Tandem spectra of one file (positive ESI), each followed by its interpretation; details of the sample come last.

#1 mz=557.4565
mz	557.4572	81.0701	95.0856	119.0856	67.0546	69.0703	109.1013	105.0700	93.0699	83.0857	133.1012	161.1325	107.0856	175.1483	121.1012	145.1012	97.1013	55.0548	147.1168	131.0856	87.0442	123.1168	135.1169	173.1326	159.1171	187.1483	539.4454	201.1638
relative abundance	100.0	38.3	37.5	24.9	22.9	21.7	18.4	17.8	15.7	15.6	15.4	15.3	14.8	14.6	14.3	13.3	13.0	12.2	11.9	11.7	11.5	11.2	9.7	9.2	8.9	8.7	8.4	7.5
annotation	C36H61O4+ precursor	C6H9+	C7H11+	C9H11+	C5H7+	C5H9+	C8H13+	C8H9+	C7H9+	C6H11+	-	C12H17+	C8H11+	C13H19+	-	C11H13+	C7H13+	C4H7+	C11H15+	C10H11+	C4H7O2+	C9H15+	-	C13H17+	C12H15+	C14H19+	C36H59O3+ (H2O lost)	C15H21+
Annotation: The ion is C36H61O4+. Likely class: Fatty Acyls. Confidence 1.00. RT = 6.0 min

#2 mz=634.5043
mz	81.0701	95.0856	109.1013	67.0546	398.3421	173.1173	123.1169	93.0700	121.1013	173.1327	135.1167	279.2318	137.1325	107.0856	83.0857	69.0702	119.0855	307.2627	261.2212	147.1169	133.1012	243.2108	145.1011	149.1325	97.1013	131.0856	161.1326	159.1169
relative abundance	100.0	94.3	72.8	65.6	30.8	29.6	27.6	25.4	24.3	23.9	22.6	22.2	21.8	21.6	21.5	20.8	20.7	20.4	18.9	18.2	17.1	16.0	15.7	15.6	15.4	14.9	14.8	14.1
annotation	C6H9+	C7H11+	C8H13+	C5H7+	C27H44NO+	C9H17O3+	C9H15+	C7H9+	-	C13H17+	-	C18H31O2+	C10H17+	C8H11+	C6H11+	C5H9+	C9H11+	C20H35O2+	C18H29O+	C11H15+	-	C18H27+	C11H13+	C11H17+	C7H13+	C10H11+	C12H17+	C12H15+
Annotation: Precursor ion composition C38H68NO6+; no structure assigned. RT = 6.0 min

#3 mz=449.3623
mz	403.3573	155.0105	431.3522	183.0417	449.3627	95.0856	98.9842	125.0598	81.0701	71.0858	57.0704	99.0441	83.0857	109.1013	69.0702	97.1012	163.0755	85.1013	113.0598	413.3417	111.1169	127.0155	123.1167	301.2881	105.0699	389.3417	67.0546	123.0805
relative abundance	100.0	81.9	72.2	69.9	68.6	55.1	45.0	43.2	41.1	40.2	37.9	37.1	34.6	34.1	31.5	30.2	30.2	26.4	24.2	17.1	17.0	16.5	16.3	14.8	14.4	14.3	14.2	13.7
annotation	C27H47O2+ (CH2O2 lost)	-	C28H47O3+ (H2O lost)	-	C28H49O4+ precursor	C7H11+	-	C7H9O2+	C6H9+	C5H11+	C4H9+	C5H7O2+	C6H11+	C8H13+	C5H9+	C7H13+	C10H11O2+	C6H13+	C6H9O2+	C28H45O2+ (2 H2O lost)	C8H15+	-	C9H15+	C22H37+	C8H9+	C26H45O2+ (C2H4O2 lost)	C5H7+	C8H11O+
Annotation: The ion is C28H49O4+. Confidence 0.94. RT = 6.0 min.
Chance of each structure for C28H48O4 [M+H]+: CC(=O)C1(O)C(C)=C(C)C(=O)C12CCC(CCCC(C)CCCC(C)CCCC(C)C)O2 (20%) | something else (80%)

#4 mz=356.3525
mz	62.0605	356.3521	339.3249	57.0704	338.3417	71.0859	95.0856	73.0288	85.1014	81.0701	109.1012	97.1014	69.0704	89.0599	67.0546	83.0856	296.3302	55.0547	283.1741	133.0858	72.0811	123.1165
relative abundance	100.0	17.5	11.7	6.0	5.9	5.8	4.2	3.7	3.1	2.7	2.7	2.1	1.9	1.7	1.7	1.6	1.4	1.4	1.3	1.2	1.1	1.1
annotation	C2H8NO+	C22H46NO2+ precursor	C22H43O2+ (NH3 lost)	C4H9+	C22H44NO+ (H2O lost)	C5H11+	C7H11+	-	-	-	-	-	-	-	-	-	-	-	-	-	-	-
Annotation: Fragments are those of a N-acylethanolamine. Mass fits NAE 20:0, C22H45NO2, as [M+H]+. RT = 6.0 min

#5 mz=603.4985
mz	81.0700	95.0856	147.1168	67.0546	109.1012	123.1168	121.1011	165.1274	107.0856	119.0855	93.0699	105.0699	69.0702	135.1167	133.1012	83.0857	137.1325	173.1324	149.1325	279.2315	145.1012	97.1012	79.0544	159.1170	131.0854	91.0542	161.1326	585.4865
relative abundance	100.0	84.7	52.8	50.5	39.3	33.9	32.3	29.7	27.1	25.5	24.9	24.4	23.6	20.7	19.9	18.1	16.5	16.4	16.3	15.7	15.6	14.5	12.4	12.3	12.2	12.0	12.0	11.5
annotation	C6H9+	C7H11+	C11H15+	C5H7+	C8H13+	C9H15+	-	C11H17O+	C8H11+	C9H11+	C7H9+	C8H9+	C5H9+	-	-	C6H11+	C10H17+	C13H17+	C11H17+	C18H31O2+	C11H13+	C7H13+	C6H7+	C12H15+	C10H11+	C7H7+	C12H17+	C38H65O4+ (H2O lost)
Annotation: Best ion formula, uncertain: C38H67O5+. Confidence 0.78. RT = 6.2 min

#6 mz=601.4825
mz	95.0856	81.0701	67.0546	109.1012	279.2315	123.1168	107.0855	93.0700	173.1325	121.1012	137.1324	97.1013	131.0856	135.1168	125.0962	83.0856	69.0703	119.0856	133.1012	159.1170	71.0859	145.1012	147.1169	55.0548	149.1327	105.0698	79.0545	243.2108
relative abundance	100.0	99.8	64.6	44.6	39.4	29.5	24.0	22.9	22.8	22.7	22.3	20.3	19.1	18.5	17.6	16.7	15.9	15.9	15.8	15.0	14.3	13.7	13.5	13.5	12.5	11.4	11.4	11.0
annotation	C7H11+	C6H9+	C5H7+	C8H13+	-	C9H15+	C8H11+	C7H9+	C13H17+	-	C10H17+	C7H13+	C10H11+	-	-	C6H11+	C5H9+	C9H11+	-	C12H15+	C5H11+	C11H13+	C11H15+	C4H7+	C11H17+	C8H9+	C6H7+	-
Annotation: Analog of DG 36:6; mass difference -12.0000, -C. 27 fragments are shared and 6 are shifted. Ion C38H65O5+, neutral C38H64O5. The formula is firmer than the structure. RT = 6.2 min

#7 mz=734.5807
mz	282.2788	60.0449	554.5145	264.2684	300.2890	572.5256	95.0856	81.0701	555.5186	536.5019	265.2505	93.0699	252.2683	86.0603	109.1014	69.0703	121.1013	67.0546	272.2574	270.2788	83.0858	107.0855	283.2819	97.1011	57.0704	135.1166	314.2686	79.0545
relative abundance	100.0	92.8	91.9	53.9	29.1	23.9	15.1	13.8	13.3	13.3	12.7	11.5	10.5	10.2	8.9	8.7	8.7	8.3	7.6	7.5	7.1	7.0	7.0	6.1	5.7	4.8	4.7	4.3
annotation	C18H36NO+	C2H6NO+	C34H68NO4+	C18H34N+	C18H38NO2+	C34H70NO5+	C7H11+	C6H9+	-	C34H66NO3+	-	C7H9+	C17H34N+	C4H8NO+	C8H13+	C5H9+	-	C5H7+	C16H34NO2+	C17H36NO+	C6H11+	C8H11+	-	C7H13+	C4H9+	-	C18H36NO3+	C6H7+
Annotation: Likely formula C40H79NO10 ([M+H]+, ion C40H80NO10+). Confidence 0.99. RT = 6.4 min

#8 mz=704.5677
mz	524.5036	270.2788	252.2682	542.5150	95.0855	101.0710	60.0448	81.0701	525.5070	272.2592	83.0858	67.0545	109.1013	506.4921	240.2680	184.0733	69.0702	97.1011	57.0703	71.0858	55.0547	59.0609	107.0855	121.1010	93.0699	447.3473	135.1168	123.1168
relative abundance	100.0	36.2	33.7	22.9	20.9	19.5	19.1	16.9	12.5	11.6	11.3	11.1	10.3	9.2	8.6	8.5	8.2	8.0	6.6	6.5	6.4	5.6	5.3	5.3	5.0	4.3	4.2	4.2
annotation	C33H66NO3+	C17H36NO+	C17H34N+	C33H68NO4+	C7H11+	-	C2H6NO+	C6H9+	-	C16H34NO2+	C6H11+	C5H7+	C8H13+	C33H64NO2+	C16H34N+	-	C5H9+	C7H13+	C4H9+	C5H11+	C4H7+	-	C8H11+	-	C7H9+	-	-	C9H15+
Annotation: Likely formula C39H77NO9 ([M+H]+, ion C39H78NO9+). Likely class: Sphingolipids. Confidence 0.93. RT = 6.5 min

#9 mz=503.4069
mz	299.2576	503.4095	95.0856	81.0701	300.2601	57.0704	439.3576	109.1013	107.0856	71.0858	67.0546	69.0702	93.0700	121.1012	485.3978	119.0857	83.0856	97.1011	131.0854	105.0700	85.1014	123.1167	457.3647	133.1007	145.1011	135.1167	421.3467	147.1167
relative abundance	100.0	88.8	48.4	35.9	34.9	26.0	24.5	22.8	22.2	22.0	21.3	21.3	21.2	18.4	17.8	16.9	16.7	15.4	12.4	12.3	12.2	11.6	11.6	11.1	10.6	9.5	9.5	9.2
annotation	C18H35O3+	C32H55O4+ precursor	C7H11+	C6H9+	-	C4H9+	C30H47O2+ (C2H8O2 lost)	C8H13+	C8H11+	C5H11+	C5H7+	C5H9+	C7H9+	-	C32H53O3+ (H2O lost)	C9H11+	C6H11+	C7H13+	C10H11+	C8H9+	C6H13+	C9H15+	C30H49O3+ (C2H6O lost)	-	C11H13+	-	C30H45O+ (C2H10O3 lost)	C11H15+
Annotation: The ion is C32H55O4+. Confidence 0.95. RT = 6.5 min

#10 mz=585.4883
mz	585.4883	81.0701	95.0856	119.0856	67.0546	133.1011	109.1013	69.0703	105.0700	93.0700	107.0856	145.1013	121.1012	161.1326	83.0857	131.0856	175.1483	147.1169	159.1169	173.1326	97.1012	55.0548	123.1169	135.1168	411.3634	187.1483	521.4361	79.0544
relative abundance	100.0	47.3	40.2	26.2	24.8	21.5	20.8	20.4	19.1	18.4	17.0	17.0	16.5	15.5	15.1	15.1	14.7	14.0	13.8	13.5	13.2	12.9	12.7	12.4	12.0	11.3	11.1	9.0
annotation	C38H65O4+ precursor	C6H9+	C7H11+	C9H11+	C5H7+	-	C8H13+	C5H9+	C8H9+	C7H9+	C8H11+	C11H13+	-	C12H17+	C6H11+	C10H11+	C13H19+	C11H15+	C12H15+	C13H17+	C7H13+	C4H7+	C9H15+	-	C29H47O+	C14H19+	C36H57O2+ (C2H8O2 lost)	C6H7+
Annotation: The ion is C38H65O4+. Confidence 0.96. RT = 6.5 min

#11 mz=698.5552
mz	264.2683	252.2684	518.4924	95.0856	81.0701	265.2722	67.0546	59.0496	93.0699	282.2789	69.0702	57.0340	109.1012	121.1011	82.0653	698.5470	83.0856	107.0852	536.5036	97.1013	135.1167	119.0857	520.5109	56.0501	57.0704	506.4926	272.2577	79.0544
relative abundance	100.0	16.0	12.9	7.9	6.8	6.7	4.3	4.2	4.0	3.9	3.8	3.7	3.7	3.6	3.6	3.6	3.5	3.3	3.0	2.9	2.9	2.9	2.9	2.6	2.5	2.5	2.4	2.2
annotation	C18H34N+	C17H34N+	C34H64NO2+	C7H11+	C6H9+	-	C5H7+	C3H7O+	-	-	-	-	-	-	-	-	-	-	-	-	-	-	-	-	-	-	-	-
Annotation: Fragments are those of a hexosylceramide. Mass fits HexCer 18:1;O2/16:1, C40H75NO8, as [M+H]+. Double-bond positions are not determined. RT = 6.6 min

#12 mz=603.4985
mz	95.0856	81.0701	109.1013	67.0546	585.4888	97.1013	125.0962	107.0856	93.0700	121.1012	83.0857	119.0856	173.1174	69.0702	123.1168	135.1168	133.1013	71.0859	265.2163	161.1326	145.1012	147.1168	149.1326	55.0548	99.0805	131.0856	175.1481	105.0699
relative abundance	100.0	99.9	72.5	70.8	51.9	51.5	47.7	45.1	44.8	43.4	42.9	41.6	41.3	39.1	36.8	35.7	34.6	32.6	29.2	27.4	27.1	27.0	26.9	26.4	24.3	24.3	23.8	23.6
annotation	C7H11+	C6H9+	C8H13+	C5H7+	C38H65O4+ (H2O lost)	C7H13+	C8H13O+	C8H11+	C7H9+	-	C6H11+	C9H11+	C9H17O3+	C5H9+	C9H15+	-	-	C5H11+	C17H29O2+	C12H17+	C11H13+	C11H15+	C11H17+	C4H7+	C6H11O+	C10H11+	C13H19+	C8H9+
Annotation: Best ion formula, uncertain: C38H67O5+. Confidence 0.78. RT = 6.6 min

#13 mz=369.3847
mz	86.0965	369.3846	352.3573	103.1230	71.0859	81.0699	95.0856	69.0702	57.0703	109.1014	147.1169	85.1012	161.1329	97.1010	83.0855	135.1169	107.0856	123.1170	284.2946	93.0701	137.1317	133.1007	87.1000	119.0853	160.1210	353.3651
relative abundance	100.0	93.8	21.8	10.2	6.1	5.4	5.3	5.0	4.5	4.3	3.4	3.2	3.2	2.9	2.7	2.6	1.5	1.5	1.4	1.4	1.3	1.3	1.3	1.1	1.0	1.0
annotation	C5H12N+	C23H49N2O+ precursor	C23H46NO+ (NH3 lost)	C5H15N2+	C5H11+	C6H9+	C7H11+	C5H9+	C4H9+	C8H13+	-	-	-	-	-	-	-	-	-	-	-	-	-	-	-	-
Annotation: Likely formula C23H48N2O ([M+H]+, ion C23H49N2O+). Confidence 0.99. RT = 6.6 min.
Chance of each structure for C23H48N2O [M+H]+: N-(5-aminopentyl)octadecanamide, CCCCCCCCCCCCCCCCCC(=O)NCCCCCN (in silico) (12%) | something else (88%)

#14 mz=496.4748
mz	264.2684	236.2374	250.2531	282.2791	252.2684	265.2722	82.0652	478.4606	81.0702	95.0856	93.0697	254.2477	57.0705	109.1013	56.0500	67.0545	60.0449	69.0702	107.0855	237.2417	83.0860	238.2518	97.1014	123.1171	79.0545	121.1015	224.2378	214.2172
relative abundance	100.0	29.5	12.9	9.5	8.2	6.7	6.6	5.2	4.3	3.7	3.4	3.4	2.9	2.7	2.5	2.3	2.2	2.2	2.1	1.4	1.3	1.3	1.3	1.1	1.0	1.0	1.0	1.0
annotation	C18H34N+	C16H30N+	C17H32N+	C18H36NO+	C17H34N+	-	C5H8N+	C31H60NO2+ (H2O lost)	C6H9+	-	-	-	-	-	-	-	-	-	-	-	-	-	-	-	-	-	-	-
Annotation: Cer 18:1;O2/13:0, C31H61NO3, [M+H]+; ceramide by its class-specific fragments. Double-bond positions are not determined. RT = 6.7 min

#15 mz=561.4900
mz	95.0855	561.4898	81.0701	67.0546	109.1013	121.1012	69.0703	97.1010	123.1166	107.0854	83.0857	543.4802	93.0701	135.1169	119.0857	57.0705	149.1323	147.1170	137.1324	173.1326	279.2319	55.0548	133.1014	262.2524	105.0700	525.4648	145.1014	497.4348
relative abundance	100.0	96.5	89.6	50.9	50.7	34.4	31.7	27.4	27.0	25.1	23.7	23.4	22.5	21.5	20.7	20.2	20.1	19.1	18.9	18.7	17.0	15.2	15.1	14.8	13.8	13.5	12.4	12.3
annotation	C7H11+	C36H65O4+ precursor	C6H9+	C5H7+	C8H13+	-	C5H9+	C7H13+	C9H15+	C8H11+	C6H11+	C36H63O3+ (H2O lost)	C7H9+	-	C9H11+	C4H9+	C11H17+	C11H15+	C10H17+	C13H17+	C18H31O2+	C4H7+	-	-	C8H9+	C36H61O2+ (2 H2O lost)	C11H13+	C34H57O2+ (C2H8O2 lost)
Annotation: The ion is C36H65O4+. Confidence 1.00. RT = 6.7 min

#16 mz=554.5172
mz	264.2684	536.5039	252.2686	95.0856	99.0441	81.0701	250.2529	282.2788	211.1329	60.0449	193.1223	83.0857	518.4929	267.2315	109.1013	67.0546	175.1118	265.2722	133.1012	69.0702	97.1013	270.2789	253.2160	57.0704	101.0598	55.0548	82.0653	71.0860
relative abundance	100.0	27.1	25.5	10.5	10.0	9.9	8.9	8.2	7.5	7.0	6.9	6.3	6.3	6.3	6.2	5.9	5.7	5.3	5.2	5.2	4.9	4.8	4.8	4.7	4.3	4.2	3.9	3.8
annotation	C18H34N+	C34H66NO3+ (H2O lost)	C17H34N+	C7H11+	C5H7O2+	C6H9+	C17H32N+	C18H36NO+	C12H19O3+	C2H6NO+	C12H17O2+	C6H11+	C34H64NO2+ (2 H2O lost)	C17H31O2+	C8H13+	C5H7+	C12H15O+	-	-	C5H9+	C7H13+	C17H36NO+	C16H29O2+	C4H9+	C5H9O2+	C4H7+	-	-
Annotation: Likely formula C34H67NO4 ([M+H]+, ion C34H68NO4+). Confidence 0.95. RT = 6.9 min

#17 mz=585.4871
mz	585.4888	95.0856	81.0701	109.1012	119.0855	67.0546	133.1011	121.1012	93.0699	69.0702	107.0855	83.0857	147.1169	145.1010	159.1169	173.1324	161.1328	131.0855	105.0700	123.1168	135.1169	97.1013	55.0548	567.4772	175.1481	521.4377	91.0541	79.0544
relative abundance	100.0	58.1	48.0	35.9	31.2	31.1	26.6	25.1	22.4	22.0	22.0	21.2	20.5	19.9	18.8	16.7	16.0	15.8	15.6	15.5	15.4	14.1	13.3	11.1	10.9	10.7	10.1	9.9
annotation	C38H65O4+ precursor	C7H11+	C6H9+	C8H13+	C9H11+	C5H7+	-	-	C7H9+	C5H9+	C8H11+	C6H11+	C11H15+	C11H13+	C12H15+	C13H17+	C12H17+	C10H11+	C8H9+	C9H15+	-	C7H13+	C4H7+	C38H63O3+ (H2O lost)	C13H19+	C36H57O2+ (C2H8O2 lost)	C7H7+	C6H7+
Annotation: The ion is C38H65O4+. Confidence 0.96. RT = 7.0 min

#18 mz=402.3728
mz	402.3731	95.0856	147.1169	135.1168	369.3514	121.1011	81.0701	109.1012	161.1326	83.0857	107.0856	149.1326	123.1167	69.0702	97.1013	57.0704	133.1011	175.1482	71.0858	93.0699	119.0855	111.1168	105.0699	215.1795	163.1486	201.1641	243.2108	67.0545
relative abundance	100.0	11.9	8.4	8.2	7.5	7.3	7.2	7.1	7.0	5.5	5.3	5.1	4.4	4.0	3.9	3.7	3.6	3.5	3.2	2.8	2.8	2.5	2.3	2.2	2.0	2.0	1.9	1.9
annotation	C27H48NO+ precursor	C7H11+	C11H15+	-	-	-	C6H9+	C8H13+	C12H17+	C6H11+	C8H11+	C11H17+	C9H15+	C5H9+	C7H13+	C4H9+	-	C13H19+	C5H11+	C7H9+	C9H11+	C8H15+	C8H9+	C16H23+	C12H19+	C15H21+	C18H27+	C5H7+
Annotation: The ion is C27H48NO+. Likely class: Steroids and steroid derivatives. Confidence 0.99. RT = 7.1 min

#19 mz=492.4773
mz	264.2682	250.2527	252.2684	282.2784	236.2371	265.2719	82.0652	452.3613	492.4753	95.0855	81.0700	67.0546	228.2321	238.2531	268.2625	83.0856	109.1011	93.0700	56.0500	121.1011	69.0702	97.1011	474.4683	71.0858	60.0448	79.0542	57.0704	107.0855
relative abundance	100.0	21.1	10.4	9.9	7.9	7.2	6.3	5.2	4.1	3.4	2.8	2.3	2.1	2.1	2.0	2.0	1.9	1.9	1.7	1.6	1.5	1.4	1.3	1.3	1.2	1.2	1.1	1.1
annotation	C18H34N+	C17H32N+	C17H34N+	C18H36NO+	C16H30N+	-	C5H8N+	-	C32H62NO2+ precursor	-	-	-	-	-	-	-	-	-	-	-	-	-	-	-	-	-	-	-
Annotation: Cer 18:1;O2/14:0, C32H63NO3, [M+H-H2O]+; ceramide by its class-specific fragments. RT = 7.1 min

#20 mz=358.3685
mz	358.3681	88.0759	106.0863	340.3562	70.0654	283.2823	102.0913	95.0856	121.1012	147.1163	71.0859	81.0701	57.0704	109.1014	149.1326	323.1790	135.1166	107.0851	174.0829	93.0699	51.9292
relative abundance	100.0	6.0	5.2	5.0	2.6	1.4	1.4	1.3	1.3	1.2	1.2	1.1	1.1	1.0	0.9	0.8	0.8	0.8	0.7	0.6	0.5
annotation	C22H48NO2+ precursor	-	-	C22H46NO+ (H2O lost)	-	-	-	C7H11+	-	-	C5H11+	C6H9+	C4H9+	C8H13+	C11H17+	-	-	C8H11+	-	C7H9+	-
Annotation: The ion is C22H48NO2+. Confidence 1.00. RT = 7.1 min

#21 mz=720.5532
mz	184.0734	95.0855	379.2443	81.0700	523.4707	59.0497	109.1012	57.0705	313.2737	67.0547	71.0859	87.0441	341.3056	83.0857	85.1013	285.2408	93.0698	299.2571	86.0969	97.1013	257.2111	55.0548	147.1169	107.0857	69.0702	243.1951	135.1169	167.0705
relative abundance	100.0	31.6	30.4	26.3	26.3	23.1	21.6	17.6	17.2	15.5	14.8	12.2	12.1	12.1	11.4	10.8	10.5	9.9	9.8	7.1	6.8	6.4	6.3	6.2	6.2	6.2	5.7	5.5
annotation	C5H15NO4P+	C7H11+	-	C6H9+	C33H63O4+	C3H7O+	C8H13+	C4H9+	C19H37O3+	C5H7+	C5H11+	C4H7O2+	C21H41O3+	C6H11+	C6H13+	C17H33O3+	C7H9+	C18H35O3+	C5H12N+	C7H13+	C15H29O3+	C4H7+	C11H15+	C8H11+	C5H9+	C14H27O3+	-	C9H11O3+
Annotation: Level 3: PC 31:0 | C39H78NO8P | [M+H]+. RT = 7.2 min

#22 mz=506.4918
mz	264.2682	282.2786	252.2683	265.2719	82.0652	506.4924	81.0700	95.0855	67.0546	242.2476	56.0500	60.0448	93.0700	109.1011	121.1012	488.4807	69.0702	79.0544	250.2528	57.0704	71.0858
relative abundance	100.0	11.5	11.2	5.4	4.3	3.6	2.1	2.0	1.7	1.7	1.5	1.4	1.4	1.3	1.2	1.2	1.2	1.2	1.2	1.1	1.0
annotation	C18H34N+	C18H36NO+	C17H34N+	-	C5H8N+	C33H64NO2+ precursor	-	-	-	-	-	-	-	-	-	-	-	-	-	-	-
Annotation: The ion is C33H64NO2+. Likely class: Sphingolipids. Confidence 1.00. RT = 7.2 min

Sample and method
Source: Homo sapiens
MS platform: Q Exactive
Study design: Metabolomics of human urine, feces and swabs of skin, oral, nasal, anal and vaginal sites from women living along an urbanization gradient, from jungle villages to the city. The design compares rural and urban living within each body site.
Sample: method: C18 positive ESI, Q Exactive; clinical group: healthy; extract: ethanol-water (9:1); material: feces
Project: Amerindians UrbanizationGradient
